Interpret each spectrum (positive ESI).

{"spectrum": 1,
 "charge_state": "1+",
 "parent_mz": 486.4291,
 "peaks": [[95.087,58],[109.102,184,"C8H13+"],[123.116,104,"C9H15+"],[135.117,65,"C10H15+"],[137.133,63,"C10H17+"],[147.116,42,"C11H15+"],[149.132,155,"C11H17+"],[163.147,136,"C12H19+"],[177.161,51],[189.162,96,"C14H21+"],[191.178,448,"C14H23+"],[192.181,92],[203.178,135,"C15H23+"],[205.194,98,"C15H25+"],[217.195,106,"C16H25+"],[219.209,305,"C16H27+"],[220.213,49],[245.226,45,"C18H29+"],[257.225,57,"C19H29+"],[409.381,1000,"C30H49+ loss of C2H7NO2"],[410.384,306],[469.404,539,"C32H53O2+ loss of NH3"],[470.405,180],[486.431,123,"precursor"]]}
Call: Likely formula C32H52O2 ([M+NH4]+, ion C32H56NO2+). Class: Prenol lipids. (p = 0.92). Observed at 13.4 min.
Chance of each structure for C32H52O2 [M+NH4]+: lupeol acetate, C=C(C)C1CCC2(C)CCC3(C)C(CCC4C5(C)CCC(OC(C)=O)C(C)(C)C5CCC43C)C12 0.19 | taraxasterol acetate, C=C1CCC2(C)CCC3(C)C(CCC4C5(C)CCC(OC(C)=O)C(C)(C)C5CCC43C)C2C1C 0.12 | Germanicol acetate, CC(=O)OC1CCC2(C)C(CCC3(C)C2CCC2C4=CC(C)(C)CCC4(C)CCC23C)C1(C)C 0.09 | not listed 0.60

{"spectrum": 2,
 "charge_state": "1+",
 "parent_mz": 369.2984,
 "peaks": [[99.045,155,"C5H7O2+"],[127.039,1000,"C6H7O3+"],[128.041,58],[145.049,253,"C6H9O4+"]]}
Call: Likely formula C22H40O4 ([M+H]+, ion C22H41O4+). Class: Fatty Acyls. (p = 0.97). Observed at 12.7 min.

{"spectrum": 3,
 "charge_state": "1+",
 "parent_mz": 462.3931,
 "peaks": [[111.081,50,"C7H11O+"],[205.195,89,"C15H25+"],[383.331,64,"C27H43O+ loss of C2H9NO2"],[385.346,1000,"C27H45O+ loss of C2H7NO2"],[386.349,315],[387.354,45],[445.367,180,"C29H49O3+ loss of NH3"],[446.369,60],[462.394,133,"precursor"]]}
Call: Likely formula C29H48O3 ([M+NH4]+, ion C29H52NO3+). (p = 0.96). Observed at 13.1 min.

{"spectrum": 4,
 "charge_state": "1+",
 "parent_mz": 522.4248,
 "peaks": [[83.023,420,"C3H3N2O+"],[109.108,71],[145.845,58],[148.113,63,"C10H14N+"],[148.941,62],[159.134,76],[163.835,73],[165.079,82],[167.113,63],[168.037,99],[189.160,69,"C9H21N2O2+"],[194.123,120],[204.203,82],[222.111,1000,"C12H16NO3+"],[240.119,556],[248.107,58],[254.133,62],[255.202,55],[277.177,62,"C17H25O3+"],[289.196,77],[294.217,79,"C16H28N3O2+"],[294.899,64],[309.292,80,"C19H37N2O+"],[334.235,428,"C20H32NO3+ loss of C10H24N2O"],[352.241,87],[383.174,74],[383.828,60],[398.246,57],[462.787,70],[463.363,166],[464.370,294,"C28H50NO4+ loss of C2H6N2"],[465.367,494,"C27H49N2O4+ loss of C3H7N"],[467.391,75],[479.385,67,"C28H51N2O4+ loss of C2H5N"],[488.221,63],[507.295,74]]}
Call: Composition C30H56N3O4+; not identified further. Another ion of the same compound would help confirm this. (p = 0.91). Observed at 13.0 min.

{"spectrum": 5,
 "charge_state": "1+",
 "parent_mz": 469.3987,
 "peaks": [[113.132,91,"C8H17+"],[171.065,176,"C8H11O4+"],[182.118,63,"C10H16NO2+"],[208.095,237,"C11H14NO3+"],[209.098,45],[210.111,971,"C11H16NO3+"],[211.115,126],[226.106,154,"C11H16NO4+"],[228.121,1000,"C11H18NO4+"],[229.124,149],[322.236,198],[340.246,237,"C19H34NO4+ loss of C8H19N"],[341.249,48],[452.373,203,"C27H50NO4+ loss of NH3"],[453.374,70],[467.384,51]]}
Call: Formula only (level 4): ion C27H53N2O4+; adduct uncertain. Observed at 12.7 min.

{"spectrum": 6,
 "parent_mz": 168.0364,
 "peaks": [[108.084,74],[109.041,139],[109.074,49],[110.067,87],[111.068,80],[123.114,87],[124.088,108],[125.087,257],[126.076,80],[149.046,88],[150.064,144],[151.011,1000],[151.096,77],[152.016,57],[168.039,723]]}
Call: No annotation. Observed at 12.3 min.

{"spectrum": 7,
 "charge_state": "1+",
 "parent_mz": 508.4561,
 "peaks": [[89.061,145],[133.085,222],[177.111,101],[239.146,210,"C10H23O6+"],[491.429,1000,"C28H59O6+ loss of NH3"],[492.432,326],[493.443,45],[508.457,271,"precursor"]]}
Call: Likely formula C28H58O6 ([M+NH4]+, ion C28H62NO6+). Class: Organooxygen compounds. (p = 0.99). Observed at 12.9 min.
Chance of each structure for C28H58O6 [M+NH4]+: 2-[2-[2-[2-(2-octadecoxyethoxy)ethoxy]ethoxy]ethoxy]ethanol, CCCCCCCCCCCCCCCCCCOCCOCCOCCOCCOCCO 0.44 | not listed 0.56

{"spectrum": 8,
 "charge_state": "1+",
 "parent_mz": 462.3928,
 "peaks": [[111.081,50,"C7H11O+"],[205.192,84,"C15H25+"],[385.346,1000,"C27H45O+ loss of C2H7NO2"],[386.348,276],[387.352,44],[445.366,174,"C29H49O3+ loss of NH3"],[446.369,46],[462.393,97,"precursor"]]}
Call: Likely formula C29H48O3 ([M+NH4]+, ion C29H52NO3+). (p = 0.97). Observed at 13.1 min.

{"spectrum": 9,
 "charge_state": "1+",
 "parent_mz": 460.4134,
 "peaks": [[95.087,174,"C7H11+"],[107.086,133,"C8H11+"],[109.101,264,"C8H13+"],[119.086,141,"C9H11+"],[121.101,298,"C9H13+"],[123.116,149,"C9H15+"],[127.111,111,"C8H15O+"],[133.100,76,"C10H13+"],[135.116,268,"C10H15+"],[137.134,144],[147.116,176,"C11H15+"],[149.133,315,"C11H17+"],[151.146,78,"C11H19+"],[161.134,153],[163.147,241,"C12H19+"],[173.131,75,"C13H17+"],[175.147,256,"C13H19+"],[177.163,397,"C13H21+"],[187.150,81,"C14H19+"],[189.162,133,"C14H21+"],[191.179,512,"C14H23+"],[201.164,82,"C15H21+"],[203.178,217,"C15H23+"],[205.196,118,"C15H25+"],[215.181,134,"C16H23+"],[217.194,170,"C16H25+"],[229.193,187,"C17H25+"],[231.208,122,"C17H27+"],[247.206,174,"C17H27O+"],[259.204,120,"C18H27O+"],[285.262,79],[407.368,339,"C30H47+ loss of 2 H2O + NH3"],[425.378,1000,"C30H49O+ loss of H2O + NH3"],[426.379,325],[443.391,198,"C30H51O2+ loss of NH3"],[444.389,81]]}
Call: Likely formula C30H50O2 ([M+NH4]+, ion C30H54NO2+). (p = 0.96). Observed at 12.4 min.

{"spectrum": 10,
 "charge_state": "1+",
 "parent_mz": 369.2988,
 "peaks": [[99.045,189,"C5H7O2+"],[127.039,1000,"C6H7O3+"],[128.042,85],[145.049,263,"C6H9O4+"],[257.174,45,"C14H25O4+ loss of C8H16"]]}
Call: Likely formula C22H40O4 ([M+H]+, ion C22H41O4+). Class: Fatty Acyls. (p = 0.97). Observed at 12.6 min.

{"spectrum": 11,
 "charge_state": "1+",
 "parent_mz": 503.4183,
 "peaks": [[85.067,52],[95.087,47],[109.101,91,"C8H13+"],[111.083,79],[133.097,48,"C5H13N2O2+"],[147.116,75,"C11H15+"],[149.128,59,"C6H17N2O2+"],[168.037,87],[175.151,65],[177.163,177,"C13H21+"],[191.179,149,"C14H23+"],[201.164,86,"C15H21+"],[203.178,52,"C15H23+"],[205.195,43,"C15H25+"],[217.190,73,"C11H25N2O2+"],[227.173,48,"C12H23N2O2+"],[230.196,40],[245.226,62,"C18H29+"],[269.222,46,"C15H29N2O2+"],[315.239,42,"C20H31N2O+ loss of C11H24O2"],[383.328,480],[384.334,148],[385.346,1000],[386.348,247],[407.364,148],[425.371,81,"C25H49N2O3+ loss of C6H6"],[426.375,60,"C29H48NO+ loss of C2H7NO2"],[427.389,96],[445.365,161,"C29H49O3+ loss of C2H6N2"],[446.374,56],[467.392,107],[468.384,44,"C31H50NO2+ loss of H2O + NH3"],[469.399,111],[489.414,49],[503.420,448,"precursor"]]}
Call: Composition C31H55N2O3+; not identified further. Another ion of the same compound would help confirm this. (p = 0.93). Observed at 13.1 min.

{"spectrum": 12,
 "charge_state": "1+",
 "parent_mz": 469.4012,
 "peaks": [[95.088,90],[107.085,70,"C8H11+"],[109.101,197,"C8H13+"],[111.117,51,"C8H15+"],[119.090,53],[121.098,42],[123.117,132,"C9H15+"],[135.117,131,"C10H15+"],[147.118,58,"C11H15+"],[149.133,275,"C11H17+"],[161.130,59],[163.147,216,"C12H19+"],[175.146,42,"C13H19+"],[177.164,55,"C13H21+"],[189.162,176,"C14H21+"],[190.167,42],[191.178,1000,"C14H23+"],[192.181,135],[203.178,172,"C15H23+"],[205.193,175,"C15H25+"],[217.194,219,"C16H25+"],[219.210,521,"C16H27+"],[220.215,59],[245.223,44,"C18H29+"],[263.162,43],[409.380,741,"C30H49+ loss of C2H4O2"],[410.382,237],[411.391,55],[467.390,46],[469.402,635,"precursor"]]}
Call: Composition C32H53O2+; not identified further. Class: Prenol lipids. (p = 0.99). Observed at 13.4 min.

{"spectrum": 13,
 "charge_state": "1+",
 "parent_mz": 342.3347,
 "peaks": [[81.074,181],[83.088,271],[85.103,411],[95.086,329,"C7H11+"],[121.101,201,"C9H13+"],[123.118,185,"C9H15+"],[127.147,299,"C9H19+"],[129.092,254,"C7H13O2+"],[135.116,196,"C10H15+"],[139.113,517,"C9H15O+"],[143.104,481],[149.132,277,"C11H17+ loss of C10H27NO2"],[150.134,196],[153.126,443,"C10H17O+ loss of C11H27NO"],[157.120,433,"C9H17O2+ loss of C12H27N"],[163.147,307,"C12H19+ loss of C9H25NO2"],[167.140,358],[171.139,189,"C10H19O2+ loss of C11H25N"],[177.163,240,"C13H21+ loss of C8H23NO2"],[181.159,398,"C12H21O+ loss of C9H23NO"],[185.153,432,"C11H21O2+ loss of C10H23N"],[191.178,243],[195.174,388],[199.166,381],[205.195,215],[213.186,310,"C13H25O2+ loss of C8H19N"],[223.206,315],[240.230,296,"C15H30NO+ loss of C6H14O"],[241.214,467,"C15H29O2+ loss of C6H15N"],[251.246,184],[269.249,305,"C17H33O2+ loss of C4H11N"],[284.293,271,"C18H38NO+ loss of C3H6O"],[289.284,432],[290.293,260],[307.298,917,"C21H39O+ loss of H2O + NH3"],[325.306,1000,"C21H41O2+ loss of NH3"]]}
Call: Composition C21H44NO2+; not identified further. (p = 0.99). Observed at 12.3 min.

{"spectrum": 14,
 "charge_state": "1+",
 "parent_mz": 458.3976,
 "peaks": [[95.086,234,"C7H11+"],[107.086,190,"C8H11+"],[109.101,324,"C8H13+"],[119.085,177,"C9H11+"],[121.101,340,"C9H13+"],[123.116,216,"C9H15+"],[133.101,141,"C10H13+"],[135.117,419,"C10H15+"],[137.132,231,"C10H17+"],[147.116,226,"C11H15+"],[149.132,360,"C11H17+"],[153.127,274,"C10H17O+"],[159.117,173,"C12H15+"],[161.133,327,"C12H17+"],[163.109,124,"C11H15O+"],[163.146,282,"C12H19+"],[173.132,136,"C13H17+"],[175.146,396,"C13H19+"],[177.126,166,"C12H17O+"],[177.162,267,"C13H21+"],[187.145,133],[189.160,183],[191.142,153,"C13H19O+"],[191.177,598,"C14H23+"],[193.158,284,"C13H21O+"],[201.161,140],[203.178,227,"C15H23+"],[217.195,269,"C16H25+"],[231.206,260],[233.188,138,"C16H25O+"],[383.332,701,"C27H43O+ loss of C3H9NO"],[407.365,252],[423.361,1000,"C30H47O+ loss of H2O + NH3"],[424.362,380],[425.374,395],[441.374,403,"C30H49O2+ loss of NH3"]]}
Call: Likely formula C30H48O2 ([M+NH4]+, ion C30H52NO2+). Class: Prenol lipids. (p = 0.96). Observed at 13.0 min.

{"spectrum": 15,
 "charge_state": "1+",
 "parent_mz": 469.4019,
 "peaks": [[81.072,60],[95.086,140,"C7H11+"],[107.087,65,"C8H11+"],[109.102,154,"C8H13+"],[119.087,58,"C9H11+"],[121.100,73,"C9H13+"],[123.115,130,"C9H15+"],[135.118,113,"C10H15+"],[137.134,75,"C10H17+"],[147.117,84,"C11H15+"],[149.131,250,"C11H17+"],[161.132,79,"C12H17+"],[163.148,166,"C12H19+"],[164.151,55],[175.147,44,"C13H19+"],[177.159,65],[189.164,182,"C14H21+"],[190.170,44],[191.179,1000,"C14H23+"],[192.180,158],[201.164,54,"C15H21+"],[203.178,176,"C15H23+"],[205.193,255,"C15H25+"],[215.181,47,"C16H23+"],[217.192,175,"C16H25+"],[219.209,463,"C16H27+"],[220.214,80],[257.223,46],[407.368,49,"C30H47+ loss of C2H6O2"],[409.382,832,"C30H49+ loss of C2H4O2"],[410.386,230],[411.392,47],[467.383,91],[469.402,660,"precursor"]]}
Call: Composition C32H53O2+; not identified further. Class: Prenol lipids. (p = 1.00). Observed at 13.4 min.

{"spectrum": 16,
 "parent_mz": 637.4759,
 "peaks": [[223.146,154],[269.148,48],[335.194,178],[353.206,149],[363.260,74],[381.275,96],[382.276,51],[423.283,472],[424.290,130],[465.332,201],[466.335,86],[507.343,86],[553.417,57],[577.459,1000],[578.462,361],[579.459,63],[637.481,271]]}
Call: No annotation. Observed at 13.5 min.

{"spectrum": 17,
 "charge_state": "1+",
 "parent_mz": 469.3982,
 "peaks": [[113.132,95,"C8H17+"],[171.064,426,"C8H11O4+"],[182.116,55,"C10H16NO2+"],[190.086,46,"C11H12NO2+"],[200.127,46,"C10H18NO3+"],[208.095,484,"C11H14NO3+"],[209.099,86],[210.111,878,"C11H16NO3+"],[211.115,113],[226.105,292,"C11H16NO4+"],[228.121,1000,"C11H18NO4+"],[229.125,98],[283.189,82,"C16H27O4+ loss of C11H26N2"],[320.221,61],[322.235,209],[323.237,53],[338.230,81],[340.246,237,"C19H34NO4+ loss of C8H19N"],[341.248,51],[450.356,43],[452.372,236,"C27H50NO4+ loss of NH3"],[453.375,61],[467.385,116],[469.392,44]]}
Call: Precursor ion composition C27H53N2O4+; no structure assigned. Observed at 12.7 min.

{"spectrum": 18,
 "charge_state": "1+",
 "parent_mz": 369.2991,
 "peaks": [[99.045,190,"C5H7O2+"],[127.039,1000,"C6H7O3+"],[128.042,78],[145.050,281,"C6H9O4+"],[257.173,42,"C14H25O4+ loss of C8H16"]]}
Call: Likely formula C22H40O4 ([M+H]+, ion C22H41O4+). Class: Fatty Acyls. (p = 0.97). Observed at 12.7 min.

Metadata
Source given for the study: eudicotyledons
Mass spectrometer: Maxis II q-TOF
Preparation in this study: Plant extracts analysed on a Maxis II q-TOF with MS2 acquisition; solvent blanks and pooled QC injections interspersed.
Sample metadata: material: main branch
Title: Various plant parts
Keywords: Euphorbia, LC-MS
